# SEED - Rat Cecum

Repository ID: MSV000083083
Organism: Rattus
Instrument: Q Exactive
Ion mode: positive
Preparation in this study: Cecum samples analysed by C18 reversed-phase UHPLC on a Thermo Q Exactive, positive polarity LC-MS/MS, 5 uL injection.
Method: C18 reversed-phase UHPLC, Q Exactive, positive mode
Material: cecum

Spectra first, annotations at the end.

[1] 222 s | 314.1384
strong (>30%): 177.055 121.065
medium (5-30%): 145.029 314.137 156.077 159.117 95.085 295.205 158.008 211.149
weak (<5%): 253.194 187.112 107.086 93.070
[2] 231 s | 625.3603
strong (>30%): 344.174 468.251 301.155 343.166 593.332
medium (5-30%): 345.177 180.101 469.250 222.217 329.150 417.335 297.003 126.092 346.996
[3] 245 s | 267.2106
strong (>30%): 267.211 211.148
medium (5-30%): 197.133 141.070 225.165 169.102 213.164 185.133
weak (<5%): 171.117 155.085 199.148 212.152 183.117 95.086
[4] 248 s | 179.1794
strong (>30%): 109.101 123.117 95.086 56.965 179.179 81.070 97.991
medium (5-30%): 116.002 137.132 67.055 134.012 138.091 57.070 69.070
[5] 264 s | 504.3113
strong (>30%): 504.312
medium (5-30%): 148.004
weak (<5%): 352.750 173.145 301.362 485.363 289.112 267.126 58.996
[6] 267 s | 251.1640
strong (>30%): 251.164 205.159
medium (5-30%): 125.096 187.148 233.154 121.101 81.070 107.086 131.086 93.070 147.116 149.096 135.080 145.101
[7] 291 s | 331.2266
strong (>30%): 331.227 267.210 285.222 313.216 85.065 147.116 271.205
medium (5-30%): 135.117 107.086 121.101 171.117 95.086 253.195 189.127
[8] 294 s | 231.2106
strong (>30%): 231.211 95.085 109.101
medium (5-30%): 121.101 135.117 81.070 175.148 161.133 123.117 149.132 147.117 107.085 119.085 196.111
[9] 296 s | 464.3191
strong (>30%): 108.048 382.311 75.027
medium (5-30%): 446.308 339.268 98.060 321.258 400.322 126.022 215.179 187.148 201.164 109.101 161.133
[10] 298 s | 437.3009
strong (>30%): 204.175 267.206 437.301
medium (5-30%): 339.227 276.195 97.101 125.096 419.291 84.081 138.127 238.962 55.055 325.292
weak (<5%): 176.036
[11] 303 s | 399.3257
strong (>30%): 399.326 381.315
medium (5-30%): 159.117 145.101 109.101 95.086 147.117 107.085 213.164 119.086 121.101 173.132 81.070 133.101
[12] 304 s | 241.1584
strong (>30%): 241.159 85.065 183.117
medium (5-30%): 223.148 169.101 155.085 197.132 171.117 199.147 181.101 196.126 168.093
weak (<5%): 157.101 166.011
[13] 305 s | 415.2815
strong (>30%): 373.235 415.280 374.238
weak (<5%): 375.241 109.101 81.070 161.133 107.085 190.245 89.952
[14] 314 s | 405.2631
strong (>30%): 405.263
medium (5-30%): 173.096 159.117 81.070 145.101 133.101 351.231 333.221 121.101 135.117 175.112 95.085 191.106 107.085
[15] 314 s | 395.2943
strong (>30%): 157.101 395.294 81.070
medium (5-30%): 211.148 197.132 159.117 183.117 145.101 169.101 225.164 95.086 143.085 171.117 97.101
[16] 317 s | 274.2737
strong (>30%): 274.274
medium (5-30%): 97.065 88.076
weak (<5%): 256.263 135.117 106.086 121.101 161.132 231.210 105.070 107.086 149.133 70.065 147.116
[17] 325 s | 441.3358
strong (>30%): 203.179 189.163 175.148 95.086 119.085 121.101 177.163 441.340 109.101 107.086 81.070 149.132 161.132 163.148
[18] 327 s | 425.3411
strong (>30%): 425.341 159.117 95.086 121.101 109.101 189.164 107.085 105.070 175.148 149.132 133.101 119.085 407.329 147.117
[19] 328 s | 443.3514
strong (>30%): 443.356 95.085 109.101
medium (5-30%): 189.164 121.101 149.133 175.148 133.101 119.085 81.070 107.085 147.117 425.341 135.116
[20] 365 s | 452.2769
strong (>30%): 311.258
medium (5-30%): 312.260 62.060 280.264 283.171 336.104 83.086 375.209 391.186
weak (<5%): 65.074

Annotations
1 (314.1384): Assigned ions: 177.055 C10H9O3+, 159.117 C12H15+, 145.029 C9H5O2+, 121.065 C8H9O+. The ion is C18H20NO4+. Estimated probability 1.00.
2 (625.3603): C34H49N4O7+; most likely C34H48N4O7 as [M+H]+. No structure assigned.
3 (267.2106): The ion is C20H27+.
4 (179.1794): The ion is C13H23+. Estimated probability 0.94.
5 (504.3113): C27H47NNaO4S+; most likely C27H47NO4S as [M+Na]+. No structure assigned. This ion alone may not settle the call. Estimated probability 0.91.
6 (251.1640): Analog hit: Damsin | C=C1C(=O)OC2C1CCC(C)C1CCC(=O)C12C | [M+H]+ | delta +2.0157 | +H2. That gives C15H22O3 ([M+H]+). Treat the relationship as a lead only.
7 (331.2266): C21H31O3+; most likely C21H30O3 as [M+H]+. No structure assigned. Estimated probability 0.88.
Chance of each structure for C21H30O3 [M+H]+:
  4beta,5beta-Epoxypregnane-3,20-dione, CC(=O)C1CCC2C3CCC45OC4C(=O)CCC5(C)C3CCC12C 0.30
  something else 0.70
8 (231.2106): Assigned ions: 175.148 C13H19+, 135.117 C10H15+, 121.101 C9H13+, 109.101 C8H13+, 95.085 C7H11+, 81.070 C6H9+. The ion is C17H27+. Estimated probability 1.00.
9 (464.3191): Best ion formula, uncertain: C27H46NO3S+.
10 (437.3009): The ion is C24H41N2O5+. Estimated probability 0.93.
11 (399.3257): Assigned ions: 381.315 C27H41O+, 159.117 C12H15+, 145.101 C11H13+. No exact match. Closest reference: Lithocholic acid, CC(CCC(=O)O)C1CCC2C3CCC4CC(O)CCC4(C)C3CCC12C ([M+H-2H2O]+ 341.2839), shifted by +58.0419 (+C3H6O). That gives C27H43O2+. The link is tentative.
12 (241.1584): Peaks explained: 223.148 C17H19+, 183.117 C14H15+, 169.101 C13H13+, 85.065 C5H9O+. The ion is C17H21O+. Estimated probability 0.99.
13 (415.2815): C24H40NaO4+; most likely C24H40O4 as [M+Na]+. No structure assigned.
14 (405.2631): Assigned ions: 351.231 C24H31O2+, 173.096 C12H13O+, 159.117 C12H15+, 145.101 C11H13+, 133.101 C10H13+, 81.070 C6H9+. C24H37O5+; most likely C24H36O5 as [M+H]+. No structure assigned. Estimated probability 0.94.
15 (395.2943): Fragment formulas: 211.148 C16H19+, 197.132 C15H17+, 157.101 C12H13+, 81.070 C6H9+. The ion is C27H39O2+. Estimated probability 0.99.
16 (274.2737): Fragments: 256.263 C16H34NO+, 149.133 C11H17+, 135.117 C10H15+, 121.101 C9H13+, 107.086 C8H11+, 97.065 C6H9O+. The ion is C16H36NO2+. Estimated probability 1.00.
17 (441.3358): Unknown.
18 (425.3411): Main product ions: 159.117 C12H15+, 95.086 C7H11+. The ion is C29H45O2+. Estimated probability 0.99.
19 (443.3514): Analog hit: Obeticholic acid | CCC1C(O)C2C3CCC(C(C)CCC(=O)O)C3(C)CCC2C2(C)CCC(O)CC12 | [M+H-2H2O]+ | delta +58.0419 | +C3H6O. That gives C29H47O3+. The scaffold is a hypothesis.
20 (452.2769): Level 3: LPE 16:1 | C21H42NO7P | [M+H]+.
